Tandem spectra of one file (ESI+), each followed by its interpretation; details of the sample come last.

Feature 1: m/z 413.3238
81.070=17 C6H9+
91.055=51 C7H7+
92.059=8
95.086=16 C7H11+
109.101=10 C8H13+
119.085=12 C9H11+
121.103=7
320.258=31
321.262=22
413.323=999 precursor
ID: C22H46NaO5+; most likely C22H46O5 as [M+Na]+. No structure assigned. Likely class: Organooxygen compounds. This ion alone may not settle the call. Estimated probability 0.92. Retention 347 s.

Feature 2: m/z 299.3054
95.086=28
240.232=579 C15H30NO+ (loss of C3H9N)
268.263=999 C17H34NO+ (loss of CH5N)
269.266=234
282.279=137 C18H36NO+ (loss of NH3)
283.282=32
299.305=384 precursor
ID: C18H39N2O+; most likely C18H38N2O as [M+H]+. No structure assigned. Estimated probability 0.96. Retention 296 s.
Candidates for C18H38N2O [M+H]+, with the chance of each: N-[3-(methylamino)propyl]tetradecanamide, CCCCCCCCCCCCCC(=O)NCCCNC, p=0.50 | something else, p=0.50

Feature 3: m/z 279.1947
81.070=998 C6H9+
95.049=570 C6H7O+
95.086=999 C7H11+
105.070=506 C8H9+
107.086=514 C8H11+
109.065=599 C7H9O+
109.101=637 C8H13+
149.023=613
151.112=810 C10H15O+
261.188=513
ID: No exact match. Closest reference: FA 18:3;O2 ([M+H-H2O]+ 293.2111), shifted by -14.0157 (-CH2). (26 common, 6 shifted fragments) That gives C17H27O3+. Treat the relationship as a lead only. Retention 267 s.

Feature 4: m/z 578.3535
83.086=469 C6H11+
97.102=607 C7H13+
111.081=403 C7H11O+
125.096=999
175.096=561 C8H15O4+
189.112=982 C9H17O4+
213.112=525 C11H17O4+
227.127=891 C12H19O4+
355.211=428 C19H31O6+
373.222=455 C19H33O7+
ID: The ion is C28H52NO11+. Likely class: Glycerolipids. Estimated probability 0.99. Retention 277 s.

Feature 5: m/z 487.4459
85.102=24
95.086=42 C7H11+
109.101=32
183.174=24
226.216=40
227.200=185 C14H27O2+
228.204=28
244.227=999 C14H30NO2+
245.230=187
ID: The ion is C28H59N2O4+. Estimated probability 0.93. Retention 298 s.

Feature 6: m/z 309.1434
99.044=98 C5H7O2+
99.081=120 C6H11O+
107.086=95 C8H11+
117.091=111 C6H13O2+
121.040=113 C6H5N2O+
121.101=78 C9H13+
123.081=110
125.096=100
291.133=999 C15H19N2O4+ (loss of H2O)
292.137=197
ID: C15H21N2O5+; most likely C15H20N2O5 as [M+H]+. No structure assigned. Estimated probability 0.90. Retention 174 s.

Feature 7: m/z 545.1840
121.065=171 C8H9O+
147.080=806 C10H11O+
171.080=235 C12H11O+
173.096=248 C12H13O+
184.990=999 C7H5O4S+ (piece *C(=O)c1cccc(S(=O)(=O)O)c1)
223.111=214 C16H15O+
237.127=165 C17H17O+
239.143=175 C17H19O+
289.158=305 C21H21O+
307.169=252 C21H23O2+
ID: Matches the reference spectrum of Prednisolone metasulfobenzoate. Formula C28H32O9S, ion [M+H]+, structure OS(=O)(=O)c1cccc(C(=O)OCC(=O)C2(O)CCC3C4CCC5=CC(=O)C=CC5(C)C4C(O)CC32C)c1. Class: Lipids and lipid-like molecules > Steroids and steroid derivatives. Retention 218 s.

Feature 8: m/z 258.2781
81.071=12 C6H9+
83.086=25 C6H11+
95.086=12 C7H11+
97.102=17 C7H13+
109.101=15 C8H13+
127.075=11
240.245=8
240.268=173 C16H34N+ (loss of H2O)
241.272=39
258.279=999 precursor
ID: C16H36NO+; most likely C16H35NO as [M+H]+. No structure assigned. Estimated probability 0.93. Retention 279 s.
Candidates for C16H35NO [M+H]+, with the chance of each: 1-aminohexadecan-2-ol, CCCCCCCCCCCCCCC(O)CN, p=0.22 | CCCCCCCCCCCCC(O)CCCN (in silico), p=0.03 | something else, p=0.75

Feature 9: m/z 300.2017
86.097=93
89.060=999 C4H9O2+
90.064=64
102.092=579
114.093=70
123.117=135 C9H15+
133.086=629 C6H13O3+
177.112=171
283.175=510 C12H27O7+ (loss of NH3)
284.184=59
ID: The ion is C12H30NO7+. Likely class: Organooxygen compounds. Estimated probability 1.00. Retention 59 s.

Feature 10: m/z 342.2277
76.040=394 C2H6NO2+
81.070=455 C6H9+
93.070=469 C7H9+
95.086=979 C7H11+
107.086=606 C8H11+
109.103=439
125.096=784
163.075=682 C10H11O2+
189.112=999 C9H17O4+
249.184=471 C16H25O2+ (loss of C2H7NO3)
ID: Best ion formula, uncertain: C18H32NO5+. Estimated probability 0.74. Retention 248 s.

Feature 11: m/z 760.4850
89.060=365 C4H9O2+
97.102=379 C7H13+
125.096=551
133.086=215 C6H13O3+
189.112=541 C9H17O4+
227.127=999 C12H19O4+
293.211=192 C18H29O3+
397.221=199 C21H33O7+
399.237=182 C21H35O7+
415.232=277 C21H35O8+
ID: C39H70NO13+; most likely C39H66O13 as [M+NH4]+. No structure assigned. Estimated probability 0.95. Retention 311 s.

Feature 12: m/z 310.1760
84.045=118 C4H6NO+
120.081=173 C8H10N+
136.076=307 C8H10NO+
165.054=281 C9H9O3+
182.081=262 C9H12NO3+
219.149=113 C13H19N2O+ (loss of C2H5NO3)
237.159=198 C13H21N2O2+ (loss of C2H3NO2)
246.160=108 C14H20N3O+ (loss of CH2O2 + H2O)
264.170=442 C14H22N3O2+ (loss of CH2O2)
310.176=999 precursor
ID: C15H24N3O4+; most likely C15H23N3O4 as [M+H]+. No structure assigned. Estimated probability 0.77. Retention 34 s.
Candidates for C15H23N3O4 [M+H]+, with the chance of each: H-Lys-Tyr-OH, NCCCCC(N)C(=O)NC(Cc1ccc(O)cc1)C(=O)O, p=0.14 | tyrosyllysine, NCCCCC(NC(=O)C(N)Cc1ccc(O)cc1)C(=O)O, p=0.03 | something else, p=0.83

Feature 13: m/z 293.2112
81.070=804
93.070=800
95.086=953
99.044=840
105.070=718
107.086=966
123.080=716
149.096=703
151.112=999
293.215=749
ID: Unassigned. Retention 234 s.

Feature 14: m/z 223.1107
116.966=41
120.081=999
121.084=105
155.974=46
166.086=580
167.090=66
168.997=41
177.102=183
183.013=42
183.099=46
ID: No confident match or formula. Retention 61 s.

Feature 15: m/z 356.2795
81.070=113 C6H9+
84.081=67 C5H10N+
95.086=47 C7H11+
123.117=258 C9H15+
124.120=27
139.112=15 C9H15O+
140.143=142 C9H18N+
141.147=17
217.143=35 C11H21O4+
356.279=999 precursor
ID: C20H38NO4+; most likely C20H37NO4 as [M+H]+. No structure assigned. Estimated probability 0.97. Retention 233 s.
Candidates for C20H37NO4 [M+H]+, with the chance of each: COC(=O)CCCCCCCCC(=O)OC1CC(C)(C)NC(C)(C)C1 (in silico), p=0.20 | something else, p=0.80

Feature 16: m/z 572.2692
86.097=38
167.070=999 C9H11O3+
168.074=99
181.049=103 C9H9O4+
193.086=74 C11H13O3+
211.096=160 C11H15O4+
262.143=35
305.150=32
374.206=69
420.212=84
ID: C27H42NO12+; most likely C27H38O12 as [M+NH4]+. No structure assigned. Likely class: Lignan glycosides. Estimated probability 0.96. Retention 166 s.

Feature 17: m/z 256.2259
75.064=109
81.070=254 C6H9+
83.086=213 C6H11+
85.102=286 C6H13+
95.086=636 C7H11+
99.081=107 C6H11O+
109.101=479 C8H13+
183.174=462 C12H23O+ (loss of C3H7NO)
200.201=301 C12H26NO+ (loss of C3H4O)
256.227=999 precursor
ID: The ion is C15H30NO2+. Estimated probability 0.96. Retention 266 s.
Candidates for C15H29NO2 [M+H]+, with the chance of each: N-(3-oxopropyl)dodecanamide, CCCCCCCCCCCC(=O)NCCC=O, p=0.30 | N-(2-oxopropyl)dodecanamide, CCCCCCCCCCCC(=O)NCC(C)=O, p=0.04 | something else, p=0.66

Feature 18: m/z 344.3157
81.070=119 C6H9+
95.086=139 C7H11+
109.101=105 C8H13+
172.943=122
190.953=98
240.232=160 C15H30NO+
278.284=209 C19H36N+ (loss of CH6O3)
306.279=132
308.294=999 C20H38NO+ (loss of 2 H2O)
309.298=300
ID: C20H42NO3+; most likely C20H41NO3 as [M+H]+. No structure assigned. Estimated probability 0.87. Retention 299 s.

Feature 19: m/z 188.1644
109.101=266 C8H13+ (loss of C2H9NO2)
110.105=30
127.112=722 C8H15O+ (loss of C2H7NO)
128.115=77
170.154=314 C10H20NO+ (loss of H2O)
171.138=999 C10H19O2+ (loss of NH3)
172.141=127
188.164=412 precursor
ID: The ion is C10H22NO2+. Estimated probability 1.00. Retention 200 s.

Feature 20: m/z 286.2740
81.070=84 C6H9+
83.086=91 C6H11+
95.086=95 C7H11+
106.087=79 C4H12NO2+
238.252=157 C16H32N+ (loss of CH4O2)
240.232=114 C15H30NO+ (loss of C2H6O)
241.236=61
250.252=113 C17H32N+ (loss of 2 H2O)
268.263=999 C17H34NO+ (loss of H2O)
269.266=268
ID: C17H36NO2+; most likely C17H35NO2 as [M+H]+. No structure assigned. Estimated probability 0.94. Retention 295 s.

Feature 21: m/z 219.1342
86.097=741 C5H12N+
90.055=92
95.061=221
132.102=999 C6H14NO2+ (loss of C3H5NO2)
158.060=154
173.128=700 C8H17N2O2+ (loss of CH2O2)
175.087=385
176.118=354
201.123=106 C9H17N2O3+ (loss of H2O)
219.133=264 precursor
ID: [M+H]+ of C9H18N2O4. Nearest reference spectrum Serylleucine, CC(C)CC(NC(=O)C(N)CO)C(=O)O; the fit is partial, so an isomer is as likely. Retention 31 s.

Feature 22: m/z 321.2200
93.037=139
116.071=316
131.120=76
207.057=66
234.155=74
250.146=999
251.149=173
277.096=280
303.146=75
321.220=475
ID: Unknown. Retention 65 s.

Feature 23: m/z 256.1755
89.060=999 C4H9O2+
123.117=82 C9H15+
126.093=56
133.086=622 C6H13O3+
151.098=67
177.112=109 C8H17O4+ (loss of C2H9NO2)
215.040=74
216.057=67
239.149=674 C10H23O6+ (loss of NH3)
240.156=82
ID: The ion is C10H26NO6+. This ion alone may not settle the call. Estimated probability 0.98. Retention 59 s.

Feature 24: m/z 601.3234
97.101=352 C7H13+
123.080=525
125.096=602
189.112=566 C9H17O4+
227.127=999 C12H19O4+
230.247=321
268.263=866
397.221=280 C21H33O7+
413.216=452 C21H33O8+
583.309=290 C30H47O11+ (loss of H2O)
ID: C30H49O12+; most likely C30H48O12 as [M+H]+. No structure assigned. Estimated probability 0.91. Retention 289 s.

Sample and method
Listed for the study as a whole: Homo sapiens, environmental samples
Mass spectrometer: Orbitrap (Q-Exactive)
Study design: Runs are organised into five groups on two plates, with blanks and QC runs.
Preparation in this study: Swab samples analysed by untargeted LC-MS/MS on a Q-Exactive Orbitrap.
Material: swab
Repository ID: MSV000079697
